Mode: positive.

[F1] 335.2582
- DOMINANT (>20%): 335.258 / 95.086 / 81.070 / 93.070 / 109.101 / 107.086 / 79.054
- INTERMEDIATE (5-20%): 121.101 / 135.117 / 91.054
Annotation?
Composition C21H35O3+; not identified further. May be an in-source fragment. Estimated probability 1.00. RT 5.0 min.
Peak formulas, by exact mass: 79.054 C6H7+ | 81.070 C6H9+ | 91.054 C7H7+ | 93.070 C7H9+ | 95.086 C7H11+ | 107.086 C8H11+ | 109.101 C8H13+ | 121.101 C9H13+ | 135.117 C10H15+ | 335.258 C21H35O3+ precursor

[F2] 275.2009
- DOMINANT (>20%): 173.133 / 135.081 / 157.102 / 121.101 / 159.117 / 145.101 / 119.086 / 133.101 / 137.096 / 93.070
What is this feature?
Composition C18H27O2+; not identified further. Estimated probability 1.00. RT 4.6 min.
Peak formulas, by exact mass: 93.070 C7H9+ | 119.086 C9H11+ | 121.101 C9H13+ | 133.101 C10H13+ | 135.081 C9H11O+ | 137.096 C9H13O+ | 145.101 C11H13+ | 157.102 C12H13+ | 159.117 C12H15+ | 173.133 C13H17+

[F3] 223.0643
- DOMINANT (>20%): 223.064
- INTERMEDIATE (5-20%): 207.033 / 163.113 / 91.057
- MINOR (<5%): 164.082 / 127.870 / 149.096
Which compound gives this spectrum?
No confident match or formula. RT 4.0 min.

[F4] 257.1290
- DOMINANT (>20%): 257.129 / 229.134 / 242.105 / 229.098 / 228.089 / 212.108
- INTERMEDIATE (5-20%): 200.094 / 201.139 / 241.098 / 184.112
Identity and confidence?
Composition C15H17N2O2+; not identified further. Estimated probability 1.00. RT 3.6 min.
Peak formulas, by exact mass: 184.112 C13H14N+ loss of C2H3NO2 | 200.094 C12H12N2O+• | 201.139 C13H17N2+ loss of C2O2 | 212.108 C14H14NO+ loss of CH3NO | 228.089 C13H12N2O2+• | 229.098 C13H13N2O2+ loss of C2H4 | 229.134 C14H17N2O+ loss of CO | 241.098 C14H13N2O2+ loss of CH4 | 242.105 C14H14N2O2+• | 257.129 C15H17N2O2+ precursor

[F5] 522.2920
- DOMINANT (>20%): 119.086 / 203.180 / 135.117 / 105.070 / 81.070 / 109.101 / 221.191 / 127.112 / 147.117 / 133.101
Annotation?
Ion C24H44NO11+, likely [M+NH4]+ of C24H40O11; structure open. Estimated probability 0.95. RT 3.2 min.
Peak formulas, by exact mass: 81.070 C6H9+ | 105.070 C8H9+ | 109.101 C8H13+ | 119.086 C9H11+ | 127.112 C8H15O+ | 133.101 C10H13+ | 135.117 C10H15+ | 147.117 C11H15+ | 203.180 C15H23+ | 221.191 C15H25O+

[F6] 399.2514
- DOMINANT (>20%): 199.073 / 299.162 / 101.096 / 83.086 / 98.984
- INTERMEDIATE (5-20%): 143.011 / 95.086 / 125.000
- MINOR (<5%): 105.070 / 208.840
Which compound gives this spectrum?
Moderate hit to Tri(butoxyethyl)phosphate, CCCCOCCOP(=O)(OCCOCCCC)OCCOCCCC; C18H39O7P as [M+H]+. The formula is firmer than the structure. Compound class: Organic phosphoric acids and derivatives. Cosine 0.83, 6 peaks. RT 5.3 min.
Peak formulas, by exact mass: 83.086 C6H11+ | 98.984 H4O4P+ | 101.096 C6H13O+ | 125.000 C2H6O4P+ | 143.011 C2H8O5P+ | 199.073 C6H16O5P+ | 299.162 C12H28O6P+

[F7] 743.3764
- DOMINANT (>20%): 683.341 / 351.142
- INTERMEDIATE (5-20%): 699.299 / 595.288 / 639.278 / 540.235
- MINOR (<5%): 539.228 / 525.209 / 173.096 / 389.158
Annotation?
No confident match or formula. RT 3.7 min.

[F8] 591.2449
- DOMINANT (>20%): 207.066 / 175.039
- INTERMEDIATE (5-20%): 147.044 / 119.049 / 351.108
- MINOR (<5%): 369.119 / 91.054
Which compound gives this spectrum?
Composition C30H39O12+; not identified further. Estimated probability 1.00. RT 3.3 min.
Peak formulas, by exact mass: 119.049 C8H7O+ | 147.044 C9H7O2+ | 175.039 C10H7O3+ | 207.066 C11H11O4+ | 351.108 C17H19O8+

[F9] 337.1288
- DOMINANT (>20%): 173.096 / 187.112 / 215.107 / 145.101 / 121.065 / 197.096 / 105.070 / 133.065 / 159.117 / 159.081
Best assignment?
Composition C17H21O7+; not identified further. Estimated probability 1.00. RT 3.3 min.
Peak formulas, by exact mass: 105.070 C8H9+ | 121.065 C8H9O+ | 133.065 C9H9O+ | 145.101 C11H13+ | 159.081 C11H11O+ | 159.117 C12H15+ | 173.096 C12H13O+ | 187.112 C13H15O+ | 197.096 C14H13O+ | 215.107 C14H15O2+

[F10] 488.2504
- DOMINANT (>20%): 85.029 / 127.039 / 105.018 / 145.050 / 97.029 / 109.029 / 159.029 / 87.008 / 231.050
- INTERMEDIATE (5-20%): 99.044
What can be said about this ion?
Ion C23H38NO10+, likely [M+NH4]+ of C23H34O10; structure open. Estimated probability 0.90. RT 3.8 min.
Peak formulas, by exact mass: 85.029 C4H5O2+ | 87.008 C3H3O3+ | 97.029 C5H5O2+ | 99.044 C5H7O2+ | 105.018 C3H5O4+ | 109.029 C6H5O2+ | 127.039 C6H7O3+ | 145.050 C6H9O4+ | 159.029 C6H7O5+ | 231.050 C9H11O7+
Possible structures for C23H34O10 [M+NH4]+ (probability): CC(C)(C)c1cc(OC2OC(COC(=O)CC(=O)O)C(O)C(O)C2O)cc(C(C)(C)C)c1O (in silico), p=10% | none of these, p=90%

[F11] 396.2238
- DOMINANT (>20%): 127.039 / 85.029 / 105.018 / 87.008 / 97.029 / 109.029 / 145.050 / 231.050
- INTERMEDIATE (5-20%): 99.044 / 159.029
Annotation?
Ion C17H34NO9+, likely [M+NH4]+ of C17H30O9; structure open. Class: Fatty Acyls. Estimated probability 1.00. RT 3.6 min.
Peak formulas, by exact mass: 85.029 C4H5O2+ | 87.008 C3H3O3+ | 97.029 C5H5O2+ | 99.044 C5H7O2+ | 105.018 C3H5O4+ | 109.029 C6H5O2+ | 127.039 C6H7O3+ | 145.050 C6H9O4+ | 159.029 C6H7O5+
Possible structures for C17H30O9 [M+NH4]+ (probability): CCCCCCCCOC1OC(COC(=O)CC(=O)O)C(O)C(O)C1O (in silico), p=17% | none of these, p=83%

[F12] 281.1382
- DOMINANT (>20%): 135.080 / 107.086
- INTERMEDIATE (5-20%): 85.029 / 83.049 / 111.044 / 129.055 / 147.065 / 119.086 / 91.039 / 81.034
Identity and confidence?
Composition C15H21O5+; not identified further. Estimated probability 0.99. RT 4.8 min.
Peak formulas, by exact mass: 81.034 C5H5O+ | 83.049 C5H7O+ | 85.029 C4H5O2+ | 91.039 C3H7O3+ | 107.086 C8H11+ | 111.044 C6H7O2+ | 119.086 C9H11+ | 129.055 C6H9O3+ | 135.080 C9H11O+ | 147.065 C6H11O4+
Possible structures for C15H22O6 [M+H-H2O]+ (probability): Cc1ccc(C2OC(CO)C(O)C(C(O)CO)O2)cc1C, p=9% | Cc1ccc(C2OCC(O)C(C(O)C(O)CO)O2)c(C)c1, p=5% | none of these, p=86%

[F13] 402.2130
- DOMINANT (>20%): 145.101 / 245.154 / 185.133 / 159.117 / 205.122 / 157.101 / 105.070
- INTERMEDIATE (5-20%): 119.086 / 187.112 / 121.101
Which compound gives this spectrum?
Ion C19H32NO8+, likely [M+NH4]+ of C19H28O8; structure open. Estimated probability 0.97. RT 3.1 min.
Peak formulas, by exact mass: 105.070 C8H9+ | 119.086 C9H11+ | 121.101 C9H13+ | 145.101 C11H13+ | 157.101 C12H13+ | 159.117 C12H15+ | 185.133 C14H17+ | 187.112 C13H15O+ | 205.122 C13H17O2+ | 245.154 C16H21O2+

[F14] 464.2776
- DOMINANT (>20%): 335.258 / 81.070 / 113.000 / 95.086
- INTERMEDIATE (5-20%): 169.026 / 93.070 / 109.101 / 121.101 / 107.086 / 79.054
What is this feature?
Composition C22H43NO7P+; not identified further. Class: Glycerophospholipids. Estimated probability 1.00. RT 5.0 min.
Peak formulas, by exact mass: 79.054 C6H7+ | 81.070 C6H9+ | 93.070 C7H9+ | 95.086 C7H11+ | 107.086 C8H11+ | 109.101 C8H13+ | 113.000 CH6O4P+ | 121.101 C9H13+ | 169.026 C4H10O5P+ | 335.258 C21H35O3+

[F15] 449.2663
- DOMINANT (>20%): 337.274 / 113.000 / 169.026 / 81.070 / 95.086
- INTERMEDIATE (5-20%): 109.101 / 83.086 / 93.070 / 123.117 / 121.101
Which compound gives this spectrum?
Ion C22H42O7P+, likely [M+H]+ of C22H41O7P; structure open. Class: Glycerophospholipids. Estimated probability 0.97. RT 5.1 min.
Peak formulas, by exact mass: 81.070 C6H9+ | 83.086 C6H11+ | 93.070 C7H9+ | 95.086 C7H11+ | 109.101 C8H13+ | 113.000 CH6O4P+ | 121.101 C9H13+ | 123.117 C9H15+ | 169.026 C4H10O5P+ | 337.274 C21H37O3+
Possible structures for C22H41O7P [M+H]+ (probability): CCCCCC=CCC=CCCCCCCCC(=O)OCC(O)COP(=O)(O)OC, p=44% | CCCCCC=CCC=CCCCCCCCC(=O)OC(CO)COP(=O)(O)OC (in silico), p=5% | none of these, p=51%

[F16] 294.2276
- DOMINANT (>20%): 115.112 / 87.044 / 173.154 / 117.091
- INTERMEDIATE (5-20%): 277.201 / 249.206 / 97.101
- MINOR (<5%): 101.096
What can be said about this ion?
Ion C14H32NO5+, likely [M+NH4]+ of C14H28O5; structure open. Estimated probability 0.98. RT 4.9 min.
Peak formulas, by exact mass: 87.044 C4H7O2+ | 97.101 C7H13+ | 115.112 C7H15O+ | 117.091 C6H13O2+ | 173.154 C10H21O2+ | 249.206 C13H29O4+ loss of CH3NO | 277.201 C14H29O5+ loss of NH3
Possible structures for C14H28O5 [M+NH4]+ (probability): 2-[2-(2-butoxypropoxy)propoxy]propyl formate, CCCCOC(C)COC(C)COC(C)COC=O, p=9% | CCCCOCC(C)OCC(C)OCC(C)OC=O (in silico), p=7% | CCCCOCCCOCCCOCCCOC=O (in silico), p=3% | 2-[2-(2-butan-2-yloxypropoxy)propoxy]propyl formate, CCC(C)OC(C)COC(C)COC(C)COC=O, p=3% | none of these, p=78%

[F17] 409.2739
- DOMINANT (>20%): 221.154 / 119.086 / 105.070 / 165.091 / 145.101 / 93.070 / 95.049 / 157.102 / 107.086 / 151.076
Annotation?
Ion C27H37O3+, likely [M+H]+ of C27H36O3; structure open. Class: Prenol lipids. Estimated probability 0.82. RT 5.0 min.
Peak formulas, by exact mass: 93.070 C7H9+ | 95.049 C6H7O+ | 105.070 C8H9+ | 107.086 C8H11+ | 119.086 C9H11+ | 145.101 C11H13+ | 151.076 C9H11O2+ | 157.102 C12H13+ | 165.091 C10H13O2+ | 221.154 C14H21O2+
Possible structures for C27H36O3 [M+H]+ (probability): Apo-10'-violaxanthal, CC(C=CC=O)=CC=CC=C(C)C=CC=C(C)C=CC12OC1(C)CC(O)CC2(C)C, p=23% | CC(C=CC=O)=CC=CC=C(C)C=CC=C(C)C1C=C2C(C)(C)CC(O)CC2(C)O1 (in silico), p=5% | CC(=O)CCCC(C)(C)C(=O)C=CC(C)=CC=CC(C)=CC=CC=C(C)C=CC=O, p=3% | none of these, p=69%

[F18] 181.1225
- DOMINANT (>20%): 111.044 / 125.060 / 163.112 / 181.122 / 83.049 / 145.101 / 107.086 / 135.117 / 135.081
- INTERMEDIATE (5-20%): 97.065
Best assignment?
Composition C11H17O2+; not identified further. Estimated probability 1.00. RT 4.9 min.
Peak formulas, by exact mass: 83.049 C5H7O+ loss of C6H10O | 97.065 C6H9O+ loss of C5H8O | 107.086 C8H11+ loss of C3H6O2 | 111.044 C6H7O2+ loss of C5H10 | 125.060 C7H9O2+ loss of C4H8 | 135.081 C9H11O+ loss of C2H6O | 135.117 C10H15+ loss of CH2O2 | 145.101 C11H13+ loss of 2 H2O | 163.112 C11H15O+ loss of H2O | 181.122 C11H17O2+ precursor

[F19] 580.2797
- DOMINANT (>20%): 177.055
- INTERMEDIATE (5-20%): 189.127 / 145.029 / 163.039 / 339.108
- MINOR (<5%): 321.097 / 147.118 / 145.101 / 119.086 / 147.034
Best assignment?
No confident match or formula. RT 3.2 min.

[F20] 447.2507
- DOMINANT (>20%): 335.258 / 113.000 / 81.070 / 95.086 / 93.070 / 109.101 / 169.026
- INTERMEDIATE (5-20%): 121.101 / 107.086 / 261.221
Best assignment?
Ion C22H40O7P+, likely [M+H]+ of C22H39O7P; structure open. Class: Glycerophospholipids. Estimated probability 0.98. RT 5.0 min.
Peak formulas, by exact mass: 81.070 C6H9+ | 93.070 C7H9+ | 95.086 C7H11+ | 107.086 C8H11+ | 109.101 C8H13+ | 113.000 CH6O4P+ | 121.101 C9H13+ | 169.026 C4H10O5P+ | 261.221 C18H29O+ | 335.258 C21H35O3+
Possible structures for C22H39O7P [M+H]+ (probability): CCC=CCC=CCC=CCCCCCCCC(=O)OCC(O)COP(=O)(O)OC (in silico), p=11% | CCC=CCC=CCC=CCCCCCCCC(=O)OC(CO)COP(=O)(O)OC (in silico), p=4% | none of these, p=85%

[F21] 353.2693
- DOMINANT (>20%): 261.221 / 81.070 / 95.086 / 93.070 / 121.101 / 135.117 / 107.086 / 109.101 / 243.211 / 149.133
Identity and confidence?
Composition C21H37O4+; not identified further. Class: Fatty Acyls. Estimated probability 1.00. RT 5.0 min.
Peak formulas, by exact mass: 81.070 C6H9+ | 93.070 C7H9+ | 95.086 C7H11+ | 107.086 C8H11+ | 109.101 C8H13+ | 121.101 C9H13+ | 135.117 C10H15+ | 149.133 C11H17+ | 243.211 C18H27+ | 261.221 C18H29O+ loss of C3H8O3

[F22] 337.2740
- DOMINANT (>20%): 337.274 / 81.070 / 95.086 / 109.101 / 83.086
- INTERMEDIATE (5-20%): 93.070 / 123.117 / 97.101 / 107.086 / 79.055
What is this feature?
Composition C21H37O3+; not identified further. May be an in-source fragment. Estimated probability 1.00. RT 5.2 min.
Peak formulas, by exact mass: 79.055 C6H7+ | 81.070 C6H9+ | 83.086 C6H11+ | 93.070 C7H9+ | 95.086 C7H11+ | 97.101 C7H13+ | 107.086 C8H11+ | 109.101 C8H13+ | 123.117 C9H15+ | 337.274 C21H37O3+ precursor

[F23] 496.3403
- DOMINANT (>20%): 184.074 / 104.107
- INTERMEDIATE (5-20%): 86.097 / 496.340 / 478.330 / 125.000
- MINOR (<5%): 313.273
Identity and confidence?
[M+H]+ of LPC 16:0, C24H50NO7P (rule-based lipid annotation). RT 5.1 min.
Peak formulas, by exact mass: 86.097 C5H12N+ | 104.107 C5H14NO+ | 125.000 C2H6O4P+ | 184.074 C5H15NO4P+ | 478.330 C24H49NO6P+ loss of H2O | 496.340 C24H51NO7P+ precursor

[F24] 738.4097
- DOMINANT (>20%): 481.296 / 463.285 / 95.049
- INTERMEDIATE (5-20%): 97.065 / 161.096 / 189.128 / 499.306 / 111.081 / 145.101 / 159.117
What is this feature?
Neutral formula C38H56O13 ([M+NH4]+); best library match Cucurbitacin B 2-O-beta-D-glucoside, SMILES CC(=O)OC(C)(C)C=CC(=O)C(C)(O)C1C(O)CC2(C)C3CC=C4C(CC(OC5OC(CO)C(O)C(O)C5O)C(=O)C4(C)C)C3(C)C(=O)CC12C. A positional isomer or stereoisomer could give the same spectrum. Class: Steroids and steroid derivatives. RT 3.7 min.
Peak formulas, by exact mass: 95.049 C6H7O+ | 97.065 C6H9O+ | 111.081 C7H11O+ | 145.101 C11H13+ | 159.117 C12H15+ | 161.096 C11H13O+ | 189.128 C13H17O+ | 481.296 C30H41O5+

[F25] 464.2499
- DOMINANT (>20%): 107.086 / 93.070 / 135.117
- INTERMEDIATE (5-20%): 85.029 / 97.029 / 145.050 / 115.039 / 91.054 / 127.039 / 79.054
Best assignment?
Level 3: C21H34O10 | [M+NH4]+ | CC1(C)C2CC=C(COC3OC(COC4OCC(O)(CO)C4O)C(O)C(O)C3O)C1C2 or isomer Could also be [(1S,5R)-6,6-Dimethylbicyclo[3.1.1]hept-2-en-2-yl]methyl 6-O-alpha-L-arabinopyranosyl-beta-D-glucopyranoside (CC1(C)C2CC=C(COC3OC(COC4OCC(O)C(O)C4O)C(O)C(O)C3O)C1C2). (Lipids and lipid-like molecules > Prenol lipids). RT 3.1 min.
Peak formulas, by exact mass: 79.054 C6H7+ | 85.029 C4H5O2+ | 91.054 C7H7+ | 93.070 C7H9+ | 97.029 C5H5O2+ | 107.086 C8H11+ | 115.039 C5H7O3+ | 127.039 C6H7O3+ | 135.117 C10H15+ | 145.050 C6H9O4+

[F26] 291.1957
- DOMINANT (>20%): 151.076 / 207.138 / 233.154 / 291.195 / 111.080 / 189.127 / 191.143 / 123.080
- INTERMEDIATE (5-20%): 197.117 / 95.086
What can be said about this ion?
Composition C18H27O3+; not identified further. Estimated probability 0.99. RT 4.1 min.
Peak formulas, by exact mass: 95.086 C7H11+ | 111.080 C7H11O+ | 123.080 C8H11O+ | 151.076 C9H11O2+ | 189.127 C13H17O+ | 191.143 C13H19O+ | 197.117 C11H17O3+ loss of C7H10 | 207.138 C13H19O2+ loss of C5H8O | 233.154 C15H21O2+ loss of C3H6O | 291.195 C18H27O3+ precursor

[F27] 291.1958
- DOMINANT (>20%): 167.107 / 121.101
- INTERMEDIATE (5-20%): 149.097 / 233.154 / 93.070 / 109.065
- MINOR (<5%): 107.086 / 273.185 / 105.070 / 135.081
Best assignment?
Composition C18H27O3+; not identified further. Estimated probability 1.00. RT 3.5 min.
Peak formulas, by exact mass: 93.070 C7H9+ | 107.086 C8H11+ | 109.065 C7H9O+ | 121.101 C9H13+ | 149.097 C10H13O+ | 167.107 C10H15O2+ | 233.154 C15H21O2+ loss of C3H6O | 273.185 C18H25O2+ loss of H2O

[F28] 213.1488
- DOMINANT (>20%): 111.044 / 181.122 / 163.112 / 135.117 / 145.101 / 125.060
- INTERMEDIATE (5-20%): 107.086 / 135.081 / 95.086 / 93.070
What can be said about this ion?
Composition C12H21O3+; not identified further. Estimated probability 1.00. RT 4.9 min.
Peak formulas, by exact mass: 93.070 C7H9+ | 95.086 C7H11+ | 107.086 C8H11+ | 111.044 C6H7O2+ | 125.060 C7H9O2+ loss of C5H12O | 135.081 C9H11O+ loss of C3H10O2 | 135.117 C10H15+ loss of C2H6O3 | 145.101 C11H13+ loss of CH8O3 | 163.112 C11H15O+ loss of CH6O2 | 181.122 C11H17O2+ loss of CH4O

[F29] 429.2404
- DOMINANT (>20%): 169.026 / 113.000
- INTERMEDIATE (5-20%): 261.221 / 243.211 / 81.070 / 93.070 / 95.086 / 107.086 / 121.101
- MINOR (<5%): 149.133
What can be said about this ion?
Composition C22H38O6P+; not identified further. This ion alone may not settle the call. Estimated probability 0.95. RT 5.0 min.
Peak formulas, by exact mass: 81.070 C6H9+ | 93.070 C7H9+ | 95.086 C7H11+ | 107.086 C8H11+ | 113.000 CH6O4P+ | 121.101 C9H13+ | 149.133 C11H17+ | 169.026 C4H10O5P+ | 243.211 C18H27+ | 261.221 C18H29O+

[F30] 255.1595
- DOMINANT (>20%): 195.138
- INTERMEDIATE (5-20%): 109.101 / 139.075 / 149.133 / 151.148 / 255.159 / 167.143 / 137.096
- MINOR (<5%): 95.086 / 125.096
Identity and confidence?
Composition C14H23O4+; not identified further. Estimated probability 0.99. RT 4.1 min.
Peak formulas, by exact mass: 95.086 C7H11+ | 109.101 C8H13+ | 125.096 C8H13O+ | 137.096 C9H13O+ | 139.075 C8H11O2+ | 149.133 C11H17+ | 151.148 C11H19+ | 167.143 C11H19O+ loss of C3H4O3 | 195.138 C12H19O2+ loss of C2H4O2 | 255.159 C14H23O4+ precursor

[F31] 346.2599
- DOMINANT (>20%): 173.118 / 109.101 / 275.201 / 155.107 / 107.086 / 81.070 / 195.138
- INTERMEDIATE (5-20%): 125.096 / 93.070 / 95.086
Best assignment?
Ion C18H36NO5+, likely [M+NH4]+ of C18H32O5; structure open. Class: Fatty Acyls. Estimated probability 0.99. RT 3.5 min.
Peak formulas, by exact mass: 81.070 C6H9+ | 93.070 C7H9+ | 95.086 C7H11+ | 107.086 C8H11+ | 109.101 C8H13+ | 125.096 C8H13O+ | 155.107 C9H15O2+ | 173.118 C9H17O3+ | 275.201 C18H27O2+ loss of H9NO3

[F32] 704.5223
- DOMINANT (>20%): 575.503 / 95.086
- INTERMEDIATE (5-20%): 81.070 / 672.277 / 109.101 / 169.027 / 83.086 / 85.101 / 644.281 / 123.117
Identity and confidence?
Composition C38H75NO8P+; not identified further. Class: Glycerophospholipids. Estimated probability 1.00. RT 5.2 min.
Peak formulas, by exact mass: 81.070 C6H9+ | 83.086 C6H11+ | 85.101 C6H13+ | 95.086 C7H11+ | 109.101 C8H13+ | 123.117 C9H15+ | 169.027 C4H10O5P+ | 575.503 C37H67O4+

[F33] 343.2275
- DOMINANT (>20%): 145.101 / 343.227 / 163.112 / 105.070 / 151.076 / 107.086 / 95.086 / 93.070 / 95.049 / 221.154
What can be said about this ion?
Composition C22H31O3+; not identified further. Estimated probability 1.00. RT 5.0 min.
Peak formulas, by exact mass: 93.070 C7H9+ | 95.049 C6H7O+ | 95.086 C7H11+ | 105.070 C8H9+ | 107.086 C8H11+ | 145.101 C11H13+ | 151.076 C9H11O2+ | 163.112 C11H15O+ | 221.154 C14H21O2+ | 343.227 C22H31O3+ precursor

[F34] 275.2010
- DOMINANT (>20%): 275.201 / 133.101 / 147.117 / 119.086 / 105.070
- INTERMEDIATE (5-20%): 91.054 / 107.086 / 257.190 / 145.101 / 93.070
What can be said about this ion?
Composition C18H27O2+; not identified further. Class: Fatty Acyls. Estimated probability 1.00. Co-elutes with F31, which gives this ion as a fragment: possibly formed in the source. RT 3.6 min.
Peak formulas, by exact mass: 91.054 C7H7+ | 93.070 C7H9+ | 105.070 C8H9+ | 107.086 C8H11+ | 119.086 C9H11+ | 133.101 C10H13+ | 145.101 C11H13+ | 147.117 C11H15+ | 257.190 C18H25O+ loss of H2O | 275.201 C18H27O2+ precursor

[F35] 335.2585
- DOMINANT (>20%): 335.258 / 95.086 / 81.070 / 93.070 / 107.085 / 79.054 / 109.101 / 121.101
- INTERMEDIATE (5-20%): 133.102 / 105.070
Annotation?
Composition C21H35O3+; not identified further. Estimated probability 1.00. RT 4.6 min.
Peak formulas, by exact mass: 79.054 C6H7+ | 81.070 C6H9+ | 93.070 C7H9+ | 95.086 C7H11+ | 105.070 C8H9+ | 107.085 C8H11+ | 109.101 C8H13+ | 121.101 C9H13+ | 133.102 C10H13+ | 335.258 C21H35O3+ precursor

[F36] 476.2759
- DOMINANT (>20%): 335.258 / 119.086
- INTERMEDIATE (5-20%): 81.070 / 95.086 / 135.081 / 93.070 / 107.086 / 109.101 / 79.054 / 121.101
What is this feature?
Level 3: LPE 18:3 | C23H42NO7P | [M+H]+. RT 4.8 min.
Peak formulas, by exact mass: 79.054 C6H7+ | 81.070 C6H9+ | 93.070 C7H9+ | 95.086 C7H11+ | 107.086 C8H11+ | 109.101 C8H13+ | 119.086 C9H11+ | 121.101 C9H13+ | 135.081 C9H11O+ | 335.258 C21H35O3+

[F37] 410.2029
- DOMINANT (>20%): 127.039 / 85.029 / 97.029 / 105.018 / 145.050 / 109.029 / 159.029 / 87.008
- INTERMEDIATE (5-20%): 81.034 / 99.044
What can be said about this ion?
Ion C17H32NO10+, likely [M+NH4]+ of C17H28O10; structure open. Estimated probability 0.91. RT 3.4 min.
Peak formulas, by exact mass: 81.034 C5H5O+ | 85.029 C4H5O2+ | 87.008 C3H3O3+ | 97.029 C5H5O2+ | 99.044 C5H7O2+ | 105.018 C3H5O4+ | 109.029 C6H5O2+ | 127.039 C6H7O3+ | 145.050 C6H9O4+ | 159.029 C6H7O5+
Possible structures for C17H28O10 [M+NH4]+ (probability): CCCCCCCC(=O)OC1OC(COC(=O)CC(=O)O)C(O)C(O)C1O (in silico), p=19% | none of these, p=81%

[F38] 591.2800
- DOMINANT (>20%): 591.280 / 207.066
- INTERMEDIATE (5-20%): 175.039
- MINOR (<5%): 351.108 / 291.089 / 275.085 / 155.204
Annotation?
Not annotated. RT 3.1 min.

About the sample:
Sample origin: Cucumis melo (melon)
Acquired on: Q Exactive
Time: 5 days
Material: leaves
Treatment: Bacillus subtilis 3610 alone
Data set: bacterized leaves
